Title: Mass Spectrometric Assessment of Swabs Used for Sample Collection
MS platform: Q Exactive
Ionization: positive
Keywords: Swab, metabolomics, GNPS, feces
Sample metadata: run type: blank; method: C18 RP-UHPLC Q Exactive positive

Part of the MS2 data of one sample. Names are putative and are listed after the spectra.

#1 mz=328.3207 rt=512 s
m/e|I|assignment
69.0702|100|C5H9+
83.0857|98|C6H11+
97.1013|96|C7H13+
328.3212|86|precursor
57.0704|72|C4H9+
71.0858|46|C5H11+
111.1169|38|C8H15+
55.0547|34|C4H7+
81.0701|33|C6H9+
95.0856|32|C7H11+
85.1014|29|C6H13+
135.1169|25|C10H15+
121.1014|23|
310.3102|23|C20H40NO+ loss of H2O
109.1013|19|C8H13+
149.1328|19|C11H17+
107.0856|18|C8H11+
114.0915|18|C6H12NO+
100.0758|18|C5H10NO+
67.0546|18|C5H7+
111.0806|15|C7H11O+
97.0650|14|C6H9O+
93.0701|13|C7H9+
125.1326|12|C9H17+
293.2839|11|C20H37O+ loss of H2O + NH3
125.0964|10|
163.1486|10|C12H19+
86.0602|9|C4H8NO+
#2 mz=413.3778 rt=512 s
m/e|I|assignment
413.3806|100|precursor
395.3681|82|C29H47+ loss of H2O
159.1170|70|C12H15+
95.0856|54|C7H11+
81.0701|51|C6H9+
173.1326|33|C13H17+
69.0702|32|C5H9+
109.1013|32|C8H13+
133.1012|31|C10H13+
135.1169|30|C10H15+
71.0858|29|C5H11+
161.1326|28|C12H17+
105.0700|28|C8H9+
147.1168|27|C11H15+
107.0856|27|C8H11+
121.1013|25|
97.1013|25|C7H13+
83.0857|24|C6H11+
145.1014|24|C11H13+
57.0704|24|C4H9+
123.1168|23|C9H15+
213.1637|22|C16H21+
201.1639|19|C15H21+
187.1482|18|C14H19+
93.0700|18|C7H9+
119.0856|18|C9H11+
255.2106|18|C19H27+
149.1327|18|C11H17+
#3 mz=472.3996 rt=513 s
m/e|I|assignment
106.0500|100|C3H8NO3+
60.0449|43|C2H6NO+
88.0394|12|C3H6NO2+
95.0857|2|
454.3911|2|
#4 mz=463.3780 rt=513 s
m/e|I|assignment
177.0912|100|C11H13O2+
139.0757|33|C8H11O2+
69.0703|31|C5H9+
57.0704|29|C4H9+
445.3697|27|C29H49O3+ loss of H2O
95.0855|25|C7H11+
71.0861|24|C5H11+
81.0702|23|C6H9+
97.1013|22|C7H13+
109.1012|18|C8H13+
83.0858|17|C6H11+
137.0597|14|C8H9O2+
107.0855|14|C8H11+
121.1011|14|
165.0914|14|C10H13O2+
111.1169|13|C8H15+
85.1013|12|C6H13+
207.1014|12|C12H15O3+
179.0698|11|C10H11O3+
151.0757|11|C9H11O2+
165.0551|11|C9H9O3+
275.2742|11|C20H35+
417.3759|10|
427.3584|10|C29H47O2+ loss of 2 H2O
149.1325|10|C11H17+
135.1172|9|C10H15+
403.3553|9|
155.0704|9|C8H11O3+
#5 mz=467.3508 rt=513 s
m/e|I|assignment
95.0856|100|C7H11+
175.1483|64|C13H19+
187.1483|51|C14H19+
109.1013|48|C8H13+
201.1638|41|C15H21+
467.3533|33|precursor
189.1640|27|C14H21+
269.2267|25|
407.3313|23|C29H43O+ loss of C2H4O2
123.1169|19|C9H15+
121.1013|19|
119.0858|19|C9H11+
151.1118|18|C10H15O+
133.1013|17|C10H13+
81.0702|17|C6H9+
173.1325|17|C13H17+
145.1011|15|C11H13+
159.1170|15|C12H15+
199.1482|14|C15H19+
107.0857|14|C8H11+
135.1169|13|C10H15+
147.1169|13|C11H15+
161.1325|12|C12H17+
215.1800|12|C16H23+
203.1804|11|C15H23+
83.0857|11|C6H11+
213.1644|11|C16H21+
185.1326|11|C14H17+
#6 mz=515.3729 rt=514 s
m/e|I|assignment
191.1796|100|C14H23+
187.1483|59|C14H19+
395.3309|40|C28H43O+
147.1170|34|C11H15+
161.1326|34|C12H17+
95.0856|28|C7H11+
135.1169|26|C10H15+
133.1013|26|C10H13+
189.1640|26|C14H21+
121.1013|25|
203.1797|25|C15H23+
173.1325|23|C13H17+
205.1588|21|C14H21O+
109.1014|20|C8H13+
119.0856|20|C9H11+
175.1484|16|C13H19+
107.0856|16|C8H11+
149.1327|15|C11H17+
81.0701|14|C6H9+
191.1434|14|C13H19O+
515.3757|14|precursor
159.1170|14|C12H15+
217.1955|14|C16H25+
163.1483|13|C12H19+
247.1697|13|C16H23O2+
105.0700|12|C8H9+
145.1013|12|C11H13+
233.1542|11|C15H21O2+
#7 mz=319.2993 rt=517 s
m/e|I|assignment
95.0856|100|C7H11+
319.2998|96|precursor
81.0701|85|C6H9+
109.1013|68|C8H13+
67.0546|46|C5H7+
123.1169|37|C9H15+
301.2887|19|C22H37+ loss of H2O
121.1013|18|
137.1327|15|C10H17+
83.0856|14|C6H11+
69.0702|14|C5H9+
135.1167|14|C10H15+
97.1012|13|C7H13+
107.0857|11|C8H11+
93.0700|10|C7H9+
133.1015|9|C10H13+
149.1324|9|C11H17+
79.0544|7|C6H7+
55.0547|7|C4H7+
57.0703|7|C4H9+
175.1482|6|C13H19+
147.1167|6|C11H15+
119.0856|6|C9H11+
161.1328|5|C12H17+
71.0858|5|C5H11+
165.1641|5|C12H21+
111.1169|5|C8H15+
151.1482|5|C11H19+
#8 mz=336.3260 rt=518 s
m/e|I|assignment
319.2997|100|C22H39O+ loss of NH3
95.0856|94|C7H11+
81.0701|86|C6H9+
109.1013|67|C8H13+
336.3263|65|precursor
69.0703|64|C5H9+
83.0857|63|C6H11+
97.1013|58|C7H13+
301.2889|41|C22H37+ loss of H2O + NH3
67.0547|38|C5H7+
123.1169|36|C9H15+
121.1012|33|
135.1169|27|C10H15+
57.0704|27|C4H9+
111.1170|26|C8H15+
55.0548|25|C4H7+
114.0915|21|C6H12NO+
149.1325|20|C11H17+
107.0857|19|C8H11+
93.0701|19|C7H9+
133.1012|18|C10H13+
71.0859|17|C5H11+
119.0856|17|C9H11+
100.0759|15|C5H10NO+
147.1170|15|C11H15+
151.1484|14|C11H19+
175.1485|14|C13H19+
137.1327|13|C10H17+
#9 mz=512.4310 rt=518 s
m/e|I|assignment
60.0449|100|
138.0915|96|
512.4321|79|precursor
156.1021|64|C8H14NO2+
494.4218|36|C30H56NO4+ loss of H2O
126.0914|24|
95.0493|19|C6H7O+
93.0701|18|C7H9+
139.0756|17|C8H11O2+
174.1127|16|C8H16NO3+
95.0854|15|C7H11+
121.0650|14|C8H9O+
81.0701|14|C6H9+
94.0651|13|
82.0653|13|
110.0964|12|
120.0809|10|
67.0546|10|C5H7+
57.0703|8|C4H9+
79.0546|7|C6H7+
108.0808|7|
83.0858|7|C6H11+
97.0650|7|C6H9O+
71.0858|6|C5H11+
69.0703|6|C5H9+
111.0805|6|C7H11O+
97.1014|6|C7H13+
109.0649|4|
#10 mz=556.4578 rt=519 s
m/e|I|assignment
154.0864|100|C8H12NO2+
60.0449|72|C2H6NO+
556.4589|61|precursor
172.0969|51|C8H14NO3+
137.0597|28|C8H9O2+
142.0864|27|C7H12NO2+
136.0759|26|C8H10NO+
538.4521|17|
190.1075|15|C8H16NO4+
81.0700|13|C6H9+
124.0756|10|C7H10NO+
95.0492|10|C6H7O+
111.0804|10|C7H11O+
71.0857|9|C5H11+
89.0599|9|
108.0807|9|C7H10N+
57.0704|6|C4H9+
217.1039|6|
93.0700|5|C7H9+
155.0700|5|C8H11O3+
94.0652|5|C6H8N+
79.0546|4|C6H7+
155.0898|4|
109.0649|4|C7H9O+
82.0653|4|C5H8N+
87.0444|4|C4H7O2+
67.0545|4|
541.5135|3|
#11 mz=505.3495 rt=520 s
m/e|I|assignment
505.3484|100|precursor
249.1102|14|C12H18NaO4+
85.1013|6|C6H13+
105.0699|5|C8H9+
89.0596|4|
107.0854|4|C8H11+
83.0860|4|C6H11+
81.0700|4|C6H9+
95.0858|4|C7H11+
57.0705|3|C4H9+
71.0858|3|C5H11+
291.0122|3|
93.0698|3|C7H9+
109.1014|3|C8H13+
#12 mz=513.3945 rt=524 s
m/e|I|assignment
203.1796|100|C15H23+
191.1796|57|C14H23+
138.0914|55|
189.1639|49|C14H21+
60.0449|45|
156.1021|39|
95.0857|27|C7H11+
109.1012|22|C8H13+
133.1012|17|C10H13+
119.0854|15|C9H11+
121.1012|14|
174.1128|14|
139.0755|14|C8H11O2+
57.0704|13|C4H9+
126.0910|12|
93.0700|8|C7H9+
94.0653|8|
494.4190|8|
393.3518|7|C29H45+
95.0495|7|C6H7O+
67.0546|7|C5H7+
147.1170|7|C11H15+
69.0702|7|C5H9+
161.1328|6|C12H17+
135.1169|6|C10H15+
83.0856|6|C6H11+
123.0807|6|C8H11O+
81.0703|6|C6H9+
#13 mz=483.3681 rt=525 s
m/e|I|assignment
209.1174|100|C12H17O3+
81.0701|89|C6H9+
167.1068|84|C10H15O2+
97.1012|45|C7H13+
125.0962|43|
191.1069|34|C12H15O2+
101.0598|34|C5H9O2+
149.0963|32|C10H13O+
189.1122|32|C9H17O4+
57.0704|30|C4H9+
83.0857|26|C6H11+
95.0856|26|C7H11+
163.1118|26|C11H15O+
71.0859|23|C5H11+
55.0547|23|C4H7+
227.1286|18|C12H19O4+
85.1013|18|C6H13+
107.0856|16|C8H11+
109.1012|16|C8H13+
129.0547|15|C6H9O3+
67.0546|14|C5H7+
69.0702|11|C5H9+
181.1223|11|C11H17O2+
79.0544|11|C6H7+
111.0805|10|C7H11O+
121.1011|10|
145.1012|9|C11H13+
99.0442|9|C5H7O2+
#14 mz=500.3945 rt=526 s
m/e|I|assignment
209.1175|100|C12H17O3+
459.3233|88|
81.0701|59|C6H9+
167.1068|58|C10H15O2+
191.1068|33|C12H15O2+
101.0598|23|C5H9O2+
149.0963|21|C10H13O+
227.1280|19|C12H19O4+
163.1119|18|C11H15O+
257.0294|17|
460.3267|15|
129.0547|12|C6H9O3+
181.1232|7|C11H17O2+
57.0705|7|C4H9+
145.1014|6|C11H13+
95.0856|6|C7H11+
465.3575|5|C28H49O5+ loss of H2O + NH3
210.1210|5|
447.3445|5|
111.0804|5|C7H11O+
71.0858|5|C5H11+
79.0545|5|C6H7+
99.0441|5|C5H7O2+
109.1012|5|C8H13+
85.1014|5|C6H13+
121.1012|5|
97.0648|4|C6H9O+
107.0855|4|C8H11+
#15 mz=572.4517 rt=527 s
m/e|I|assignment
154.0863|100|C8H12NO2+
60.0448|72|C2H6NO+
572.4540|49|precursor
172.0970|44|C8H14NO3+
137.0597|32|C8H9O2+
142.0864|32|C7H12NO2+
81.0701|24|C6H9+
554.4430|20|C32H60NO6+ loss of H2O
190.1079|18|C8H16NO4+
136.0758|16|C8H10NO+
71.0858|14|C5H11+
155.0703|14|C8H11O3+
95.0855|13|C7H11+
111.0806|12|C7H11O+
108.0808|12|C7H10N+
57.0702|12|C4H9+
89.0598|10|
67.0545|10|C5H7+
124.0754|6|C7H10NO+
109.0648|6|C7H9O+
109.1014|6|C8H13+
97.1012|6|C7H13+
85.1014|6|C6H13+
93.0698|5|C7H9+
69.0701|5|C5H9+
133.0854|4|
94.0651|4|C6H8N+
91.0542|4|C7H7+
#16 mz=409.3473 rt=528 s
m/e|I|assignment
409.3471|100|precursor
95.0856|27|C7H11+
81.0701|25|C6H9+
153.0913|24|
93.0701|23|C7H9+
109.1012|21|C8H13+
391.3367|18|C29H43+ loss of H2O
111.0804|17|C7H11O+
69.0703|16|C5H9+
107.0858|15|C8H11+
173.0965|15|C12H13O+
57.0703|14|C4H9+
83.0856|14|C6H11+
123.1170|13|C9H15+
133.1013|11|C10H13+
71.0858|11|C5H11+
145.1014|10|C11H13+
121.1013|10|
159.1168|10|C12H15+
185.1328|10|C14H17+
97.1013|10|C7H13+
85.1014|9|C6H13+
105.0699|9|C8H9+
157.1011|9|C12H13+
135.1166|8|C10H15+
147.1170|8|C11H15+
199.1481|8|C15H19+
171.1171|8|C13H15+
#17 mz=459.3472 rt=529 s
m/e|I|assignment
95.0856|100|C7H11+
109.1012|70|C8H13+
81.0700|61|C6H9+
413.3420|53|C28H45O2+ loss of CH2O2
69.0702|52|C5H9+
135.1169|51|C10H15+
133.1012|48|C10H13+
71.0858|48|
119.0856|45|C9H11+
107.0855|43|C8H11+
121.1014|43|
189.1639|43|C14H21+
123.1169|41|C9H15+
57.0703|40|C4H9+
147.1173|38|C11H15+
149.1327|31|C11H17+
93.0700|31|C7H9+
83.0857|31|C6H11+
440.3618|30|
85.1014|29|
111.1167|25|
415.3571|25|
131.0857|24|
275.2729|23|
171.1171|23|
163.1486|23|C12H19+
97.1014|22|C7H13+
441.3339|22|
#18 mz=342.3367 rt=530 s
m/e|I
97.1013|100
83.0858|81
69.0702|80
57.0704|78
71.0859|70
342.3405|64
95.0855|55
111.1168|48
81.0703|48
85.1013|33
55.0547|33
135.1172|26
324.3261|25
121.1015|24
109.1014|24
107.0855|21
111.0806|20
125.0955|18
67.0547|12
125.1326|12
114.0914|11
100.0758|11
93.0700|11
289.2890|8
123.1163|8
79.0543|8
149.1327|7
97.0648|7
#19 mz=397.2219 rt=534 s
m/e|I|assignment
125.0962|100|
189.1122|96|C9H17O4+
97.1013|77|C7H13+
397.2228|71|precursor
227.1278|32|C12H19O4+
245.1380|28|C12H21O5+
107.0857|25|C8H11+
67.0545|25|C5H7+
83.0857|25|C6H11+
171.1017|22|C9H15O3+
81.0700|22|C6H9+
109.1014|20|C8H13+
55.0548|20|C4H7+
79.0544|14|C6H7+
95.0856|14|C7H11+
153.0916|14|C9H13O2+
69.0703|13|C5H9+
93.0700|12|C7H9+
135.0807|11|C9H11O+
95.0492|10|C6H7O+
71.0859|9|C5H11+
147.1170|8|C11H15+
105.0701|7|C8H9+
57.0703|7|C4H9+
111.0805|6|C7H11O+
117.0695|6|C9H9+
159.1166|4|
133.1016|4|
#20 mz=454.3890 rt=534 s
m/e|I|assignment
155.1067|100|C9H15O2+
454.3908|55|precursor
95.0856|50|C7H11+
436.3792|47|C27H50NO3+ loss of H2O
264.2687|44|C18H34N+
154.1228|38|C9H16NO+
109.1012|26|C8H13+
282.2802|22|C18H36NO+
137.0962|22|C9H13O+
60.0449|21|C2H6NO+
67.0546|16|C5H7+
81.0698|15|C6H9+
119.0860|14|C9H11+
93.0698|14|C7H9+
69.0701|14|C5H9+
418.3673|14|C27H48NO2+ loss of 2 H2O
300.2882|13|
265.2518|12|C18H33O+
83.0856|12|C6H11+
57.0702|11|C4H9+
97.1011|11|C7H13+
121.1010|10|
196.1326|9|C11H18NO2+
79.0543|9|C6H7+
71.0856|9|C5H11+
55.0546|9|C4H7+
437.3811|8|
285.2199|8|
#21 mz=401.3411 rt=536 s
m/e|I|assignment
401.3429|100|precursor
95.0856|71|C7H11+
179.1065|54|C11H15O2+
107.0854|45|C8H11+
109.1012|44|C8H13+
81.0702|41|C6H9+
119.0856|38|C9H11+
69.0702|34|C5H9+
71.0858|34|C5H11+
97.1010|33|C7H13+
83.0858|33|C6H11+
121.1014|31|
133.1016|31|C10H13+
123.1169|29|C9H15+
57.0704|29|C4H9+
165.0914|28|C10H13O2+
261.1856|27|C17H25O2+
105.0701|27|C8H9+
135.1167|25|C10H15+
161.1326|20|C12H17+
159.1171|20|C12H15+
85.1013|20|C6H13+
55.0547|19|C4H7+
93.0699|18|C7H9+
173.1323|17|C13H17+
273.2583|17|C20H33+
147.1169|11|C11H15+
167.1069|10|C10H15O2+
#22 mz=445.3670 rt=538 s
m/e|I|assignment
95.0856|100|C7H11+
427.3577|95|C29H47O2+ loss of H2O
69.0702|90|C5H9+
71.0859|75|C5H11+
287.2006|74|
109.1013|69|C8H13+
81.0701|68|C6H9+
57.0704|64|C4H9+
445.3691|62|precursor
107.0857|59|C8H11+
85.1013|54|
121.1014|51|
97.1012|48|C7H13+
145.1013|43|C11H13+
409.3472|41|C29H45O+ loss of 2 H2O
83.0857|39|C6H11+
147.1170|37|C11H15+
269.1894|36|
123.1169|36|C9H15+
135.1170|36|C10H15+
273.1845|35|
159.1172|35|C12H15+
111.1169|34|C8H15+
93.0701|31|C7H9+
119.0855|28|C9H11+
133.1012|28|C10H13+
171.1171|28|C13H15+
251.1795|27|

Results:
1 (328.3207): Ion formula C20H42NO2+; adduct and structure open. Class: Fatty Acyls.
2 (413.3778): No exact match. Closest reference: 7alpha-Hydroxycholesterol, CC(C)CCCC(C)C1CCC2C3C(O)C=C4CC(O)CCC4(C)C3CCC12C ([M+H-H2O]+ 385.3465), shifted by +28.0313 (+C2H4). That gives C29H49O+.
3 (472.3996): Ion formula C27H54NO5+; adduct and structure open. Estimated probability 0.99.
4 (463.3780): Ion formula C29H51O4+; adduct and structure open. Estimated probability 0.99.
5 (467.3508): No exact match. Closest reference: methyl betulonate, C=C(C)C1CCC2(C(=O)OC)CCC3(C)C(CCC4C5(C)CCC(=O)C(C)(C)C5CCC43C)C12 ([M+H-H2O]+ 451.3571), shifted by +15.9949 (+O). Ion formula C31H47O3+. Most simply an extra oxygen (hydroxylated or oxidized form), position undetermined. The formula is firmer than the structure.
6 (515.3729): Ion formula C32H51O5+; adduct and structure open. Estimated probability 1.00.
7 (319.2993): Ion formula C22H39O+; adduct and structure open. Class: Fatty Acyls. Estimated probability 1.00. May be an in-source fragment of 8.
8 (336.3260): Likely formula C22H41NO ([M+H]+, ion C22H42NO+). Estimated probability 0.93.
9 (512.4310): Best ion formula, uncertain: C30H58NO5+. This ion alone may not settle the call. Estimated probability 0.75.
10 (556.4578): Ion formula C32H62NO6+; adduct and structure open. Estimated probability 0.96.
11 (505.3495): Likely formula C28H50O6 ([M+Na]+, ion C28H50NaO6+). Estimated probability 0.92.
12 (513.3945): Ion formula C33H53O4+; adduct and structure open. Class: Prenol lipids.
13 (483.3681): Ion formula C28H51O6+; adduct and structure open. This ion alone may not settle the call.
14 (500.3945): Likely formula C28H50O6 ([M+NH4]+, ion C28H54NO6+). Estimated probability 0.92.
15 (572.4517): Formula only (level 4): C32H61NO7, [M+H]+.
16 (409.3473): Ion formula C29H45O+; adduct and structure open. Class: Steroids and steroid derivatives. Estimated probability 0.99.
17 (459.3472): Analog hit: Ursolic acid | CC1CCC2(C(=O)O)CCC3(C)C(=CCC4C5(C)CCC(O)C(C)(C)C5CCC43C)C2C1C | [M+H]+ | delta +1.9793 | +O -CH2. So [M+H]+ of C29H46O4. The formula is firmer than the structure.
18 (342.3367): Unassigned.
19 (397.2219): Ion formula C21H33O7+; adduct and structure open. This ion alone may not settle the call.
20 (454.3890): Best ion formula, uncertain: C27H52NO4+.
21 (401.3411): Likely formula C27H44O2 ([M+H]+, ion C27H45O2+). Class: Steroids and steroid derivatives. Estimated probability 0.85.
Structure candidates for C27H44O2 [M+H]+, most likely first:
  7-Oxocholesterol, CC(C)CCCC(C)C1CCC2C3C(=O)C=C4CC(O)CCC4(C)C3CCC12C (30%)
  7-Dehydrocholesterol 5,6-oxide, CC(C)CCCC(C)C1CCC2C3=CC4OC45CC(O)CCC5(C)C3CCC21C (8%)
  C=C1CC(O)C(O)CC1=CC=C1CCCC2(C)C1CCC2C(C)CCCC(C)C (6%)
  alfacalcidol, C=C1C(=CC=C2CCCC3(C)C2CCC3C(C)CCCC(C)C)CC(O)CC1O (6%)
  CC(C)CCCC(C)C1CCC2C3CC(=O)C4C(=O)CCCC4(C)C3CCC12C (4%)
  not listed (46%)
22 (445.3670): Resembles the [M+H-H2O]+ spectrum of cholestan-6-oxo-3,5-diol (LMST01010126) (CC(C)CCCC(C)C1CCC2C3CC(=O)C4(O)CC(O)CCC4(C)C3CCC12C, m/z 401.3414); the precursor differs by +C2H4O. That gives C29H49O3+. The formula is firmer than the structure.
